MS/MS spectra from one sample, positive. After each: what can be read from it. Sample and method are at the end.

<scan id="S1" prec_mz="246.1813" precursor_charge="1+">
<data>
<pt mz="246.181" int="51" ann="C11H24N3O3+ precursor"/>
<pt mz="229.155" int="22" ann="C11H21N2O3+"/>
<pt mz="208.955" int="14"/>
<pt mz="147.113" int="51" ann="C6H15N2O2+"/>
<pt mz="147.076" int="25" ann="C5H11N2O3+"/>
<pt mz="130.086" int="31" ann="C6H12NO2+"/>
<pt mz="130.050" int="14" ann="C5H8NO3+"/>
<pt mz="129.138" int="9"/>
<pt mz="129.102" int="45" ann="C6H13N2O+"/>
<pt mz="86.097" int="17" ann="C5H12N+"/>
<pt mz="84.960" int="18"/>
<pt mz="84.081" int="100" ann="C5H10N+"/>
<pt mz="72.081" int="81" ann="C4H10N+"/>
<pt mz="70.065" int="17" ann="C4H8N+"/>
</data>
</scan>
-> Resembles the [M+H]+ spectrum of Lysyl-Isoleucine (CCC(C)C(NC(=O)C(N)CCCCN)C(=O)O, m/z 260.1969); the precursor differs by -CH2. (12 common, 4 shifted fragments) Formula C11H23N3O3, [M+H]+. The link is tentative. Eluted at 0.3 min.

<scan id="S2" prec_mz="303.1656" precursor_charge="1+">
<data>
<pt mz="238.976" int="12"/>
<pt mz="223.108" int="14" ann="C11H15N2O3+"/>
<pt mz="189.123" int="11" ann="C8H17N2O3+"/>
<pt mz="185.165" int="39" ann="C10H21N2O+"/>
<pt mz="132.102" int="10" ann="C6H14NO2+"/>
<pt mz="127.050" int="16" ann="C5H7N2O2+"/>
<pt mz="87.055" int="6" ann="C3H7N2O+"/>
<pt mz="86.097" int="100" ann="C5H12N+"/>
<pt mz="72.081" int="17" ann="C4H10N+"/>
</data>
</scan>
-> Ion C12H23N4O5+, likely [M+H]+ of C12H22N4O5; structure open. Eluted at 0.7 min.

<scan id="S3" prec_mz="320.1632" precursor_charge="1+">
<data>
<pt mz="304.202" int="7"/>
<pt mz="286.031" int="7"/>
<pt mz="207.080" int="8" ann="C7H15N2O3S+"/>
<pt mz="175.120" int="6"/>
<pt mz="151.061" int="6"/>
<pt mz="150.058" int="24" ann="C5H12NO2S+"/>
<pt mz="143.118" int="85" ann="C7H15N2O+"/>
<pt mz="104.053" int="7" ann="C4H10NS+"/>
<pt mz="102.055" int="6" ann="C4H8NO2+"/>
<pt mz="90.982" int="5"/>
<pt mz="86.097" int="100" ann="C5H12N+"/>
<pt mz="84.081" int="5" ann="C5H10N+"/>
<pt mz="70.066" int="6" ann="C4H8N+"/>
<pt mz="69.070" int="11" ann="C5H9+"/>
</data>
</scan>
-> Ion C13H26N3O4S+, likely [M+H]+ of C13H25N3O4S; structure open. Eluted at 2.1 min.
Structure candidates for C13H25N3O4S [M+H]+, most likely first: Gly-Ile-Met, CCC(C)C(NC(=O)CN)C(=O)NC(CCSC)C(=O)O 0.17; none of these 0.83

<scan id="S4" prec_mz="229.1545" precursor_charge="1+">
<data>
<pt mz="229.156" int="17" ann="C11H21N2O3+ precursor"/>
<pt mz="91.912" int="4"/>
<pt mz="86.097" int="6" ann="C5H12N+"/>
<pt mz="70.065" int="100" ann="C4H8N+"/>
</data>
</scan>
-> Ion C11H21N2O3+, likely [M+H]+ of C11H20N2O3; structure open. Likely class: Carboxylic acids and derivatives. Eluted at 2.6 min.
Structure candidates for C11H20N2O3 [M+H]+, most likely first: Pro-ile, CCC(C)C(NC(=O)C1CCCN1)C(=O)O 0.33; none of these 0.67

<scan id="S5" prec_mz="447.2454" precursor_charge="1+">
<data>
<pt mz="406.228" int="12"/>
<pt mz="405.226" int="40"/>
<pt mz="217.083" int="45" ann="C8H13N2O5+"/>
<pt mz="189.087" int="7" ann="C7H13N2O4+"/>
<pt mz="173.128" int="8" ann="C8H17N2O2+"/>
<pt mz="171.077" int="8" ann="C7H11N2O3+"/>
<pt mz="129.103" int="6" ann="C6H13N2O+"/>
<pt mz="86.097" int="40" ann="C5H12N+"/>
<pt mz="74.061" int="6" ann="C3H8NO+"/>
<pt mz="72.081" int="100" ann="C4H10N+"/>
<pt mz="70.066" int="9" ann="C4H8N+"/>
</data>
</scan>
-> Ion C19H35N4O8+, likely [M+H]+ of C19H34N4O8; structure open. Eluted at 2.4 min.

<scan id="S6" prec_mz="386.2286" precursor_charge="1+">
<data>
<pt mz="368.219" int="25" ann="C18H30N3O5+"/>
<pt mz="351.985" int="7"/>
<pt mz="283.131" int="7"/>
<pt mz="229.155" int="14" ann="C11H21N2O3+"/>
<pt mz="212.092" int="15" ann="C10H14NO4+"/>
<pt mz="202.186" int="7"/>
<pt mz="184.097" int="30" ann="C9H14NO3+"/>
<pt mz="129.102" int="6" ann="C6H13N2O+"/>
<pt mz="86.096" int="52" ann="C5H12N+"/>
<pt mz="85.026" int="7"/>
<pt mz="72.081" int="14" ann="C4H10N+"/>
<pt mz="70.065" int="100" ann="C4H8N+"/>
</data>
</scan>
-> Best ion formula, uncertain: C18H32N3O6+. Eluted at 2.6 min.

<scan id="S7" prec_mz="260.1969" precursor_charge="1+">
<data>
<pt mz="260.197" int="27" ann="C12H26N3O3+ precursor"/>
<pt mz="243.170" int="12" ann="C12H23N2O3+"/>
<pt mz="147.113" int="39" ann="C6H15N2O2+"/>
<pt mz="147.077" int="5" ann="C5H11N2O3+"/>
<pt mz="130.086" int="24" ann="C6H12NO2+"/>
<pt mz="130.050" int="5" ann="C5H8NO3+"/>
<pt mz="129.102" int="39" ann="C6H13N2O+"/>
<pt mz="101.107" int="6" ann="C5H13N2+"/>
<pt mz="86.097" int="47" ann="C5H12N+"/>
<pt mz="84.081" int="100" ann="C5H10N+"/>
<pt mz="72.081" int="5" ann="C4H10N+"/>
</data>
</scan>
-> Composition C12H26N3O3+; not identified further. Eluted at 0.4 min.

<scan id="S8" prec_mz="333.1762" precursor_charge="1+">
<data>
<pt mz="311.279" int="7"/>
<pt mz="270.146" int="36" ann="C12H20N3O4+"/>
<pt mz="219.137" int="8"/>
<pt mz="215.141" int="13"/>
<pt mz="202.083" int="57" ann="C7H12N3O4+"/>
<pt mz="201.087" int="8" ann="C8H13N2O4+"/>
<pt mz="183.115" int="7"/>
<pt mz="174.087" int="20" ann="C6H12N3O3+"/>
<pt mz="157.061" int="14" ann="C6H9N2O3+"/>
<pt mz="88.040" int="7" ann="C3H6NO2+"/>
<pt mz="87.056" int="8" ann="C3H7N2O+"/>
<pt mz="86.097" int="100" ann="C5H12N+"/>
<pt mz="84.081" int="9" ann="C5H10N+"/>
<pt mz="60.045" int="62" ann="C2H6NO+"/>
</data>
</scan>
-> Ion C13H25N4O6+, likely [M+H]+ of C13H24N4O6; structure open. Eluted at 0.6 min.

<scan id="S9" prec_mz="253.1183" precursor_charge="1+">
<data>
<pt mz="253.118" int="28" ann="C12H17N2O4+ precursor"/>
<pt mz="209.128" int="16" ann="C11H17N2O2+"/>
<pt mz="208.061" int="14" ann="C10H10NO4+"/>
<pt mz="207.077" int="19" ann="C10H11N2O3+"/>
<pt mz="195.112" int="16"/>
<pt mz="182.081" int="100" ann="C9H12NO3+"/>
<pt mz="165.055" int="52" ann="C9H9O3+"/>
<pt mz="161.071" int="20" ann="C9H9N2O+"/>
<pt mz="153.102" int="18" ann="C8H13N2O+"/>
<pt mz="137.046" int="23"/>
<pt mz="136.076" int="98" ann="C8H10NO+"/>
<pt mz="136.062" int="40"/>
<pt mz="120.081" int="81" ann="C8H10N+"/>
<pt mz="84.081" int="15" ann="C5H10N+"/>
</data>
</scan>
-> Ion C12H17N2O4+, likely [M+H]+ of C12H16N2O4; structure open. Eluted at 0.4 min.
Structure candidates for C12H16N2O4 [M+H]+, most likely first: CC(N)C(=O)NC(Cc1ccc(O)cc1)C(=O)O 0.30; H-Beta-Ala-Tyr-OH, NCCC(=O)NC(Cc1ccc(O)cc1)C(=O)O 0.09; CNCC(=O)NC(Cc1ccc(O)cc1)C(=O)O 0.06; none of these 0.55

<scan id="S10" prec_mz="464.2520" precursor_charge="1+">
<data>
<pt mz="464.252" int="100" ann="C25H35N3NaO4+ precursor"/>
<pt mz="120.081" int="4" ann="C8H10N+"/>
<pt mz="87.056" int="3" ann="C3H7N2O+"/>
<pt mz="86.097" int="14" ann="C5H12N+"/>
<pt mz="85.949" int="3"/>
<pt mz="84.081" int="4" ann="C5H10N+"/>
<pt mz="72.029" int="3"/>
</data>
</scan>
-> Ion C25H35N3NaO4+, likely [M+Na]+ of C25H35N3O4; structure open. Another ion of the same compound would help confirm this. Eluted at 2.8 min.

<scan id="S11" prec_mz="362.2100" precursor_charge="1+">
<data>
<pt mz="351.086" int="7"/>
<pt mz="255.009" int="6"/>
<pt mz="213.160" int="27" ann="C11H21N2O2+"/>
<pt mz="185.165" int="84" ann="C10H21N2O+"/>
<pt mz="152.954" int="7"/>
<pt mz="150.092" int="7" ann="C9H12NO+"/>
<pt mz="129.102" int="8" ann="C6H13N2O+"/>
<pt mz="120.081" int="8" ann="C8H10N+"/>
<pt mz="107.085" int="6" ann="C8H11+"/>
<pt mz="91.911" int="7"/>
<pt mz="86.097" int="100" ann="C5H12N+"/>
<pt mz="72.081" int="53" ann="C4H10N+"/>
<pt mz="54.042" int="4"/>
<pt mz="53.954" int="6"/>
</data>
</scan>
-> Ion C16H32N3O4S+, likely [M+H]+ of C16H31N3O4S; structure open. Likely class: Polypeptides. Eluted at 2.3 min.
Structure candidates for C16H31N3O4S [M+H]+, most likely first: Ile-Val-Met, CCC(C)C(N)C(=O)NC(C(=O)NC(CCSC)C(=O)O)C(C)C 0.19; Leu-Val-Met, CSCCC(NC(=O)C(NC(=O)C(N)CC(C)C)C(C)C)C(=O)O 0.05; Val-Ile-Met, CCC(C)C(NC(=O)C(N)C(C)C)C(=O)NC(CCSC)C(=O)O 0.04; none of these 0.72

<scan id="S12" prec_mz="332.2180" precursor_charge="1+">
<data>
<pt mz="226.188" int="6"/>
<pt mz="212.961" int="6"/>
<pt mz="199.181" int="10" ann="C11H23N2O+"/>
<pt mz="197.943" int="6"/>
<pt mz="185.165" int="29" ann="C10H21N2O+"/>
<pt mz="149.996" int="5"/>
<pt mz="103.953" int="6"/>
<pt mz="86.097" int="100" ann="C5H12N+"/>
<pt mz="84.081" int="10" ann="C5H10N+"/>
<pt mz="72.081" int="22" ann="C4H10N+"/>
<pt mz="52.943" int="5"/>
</data>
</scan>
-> Ion C15H30N3O5+, likely [M+H]+ of C15H29N3O5; structure open. Eluted at 0.7 min.
Structure candidates for C15H29N3O5 [M+H]+, most likely first: Leu-Val-Thr, CC(C)CC(N)C(=O)NC(C(=O)NC(C(=O)O)C(C)O)C(C)C 0.08; Ile-Val-Thr, CCC(C)C(N)C(=O)NC(C(=O)NC(C(=O)O)C(C)O)C(C)C 0.03; none of these 0.89

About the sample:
Source: Rattus norvegicus
MS platform: Q Exactive
Preparation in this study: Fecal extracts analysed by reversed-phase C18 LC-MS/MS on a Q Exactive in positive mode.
Setting: chronic disruption of rhythms
Treatment: control diet
Material: feces
Dataset: ONR Primary - Rat - fecal
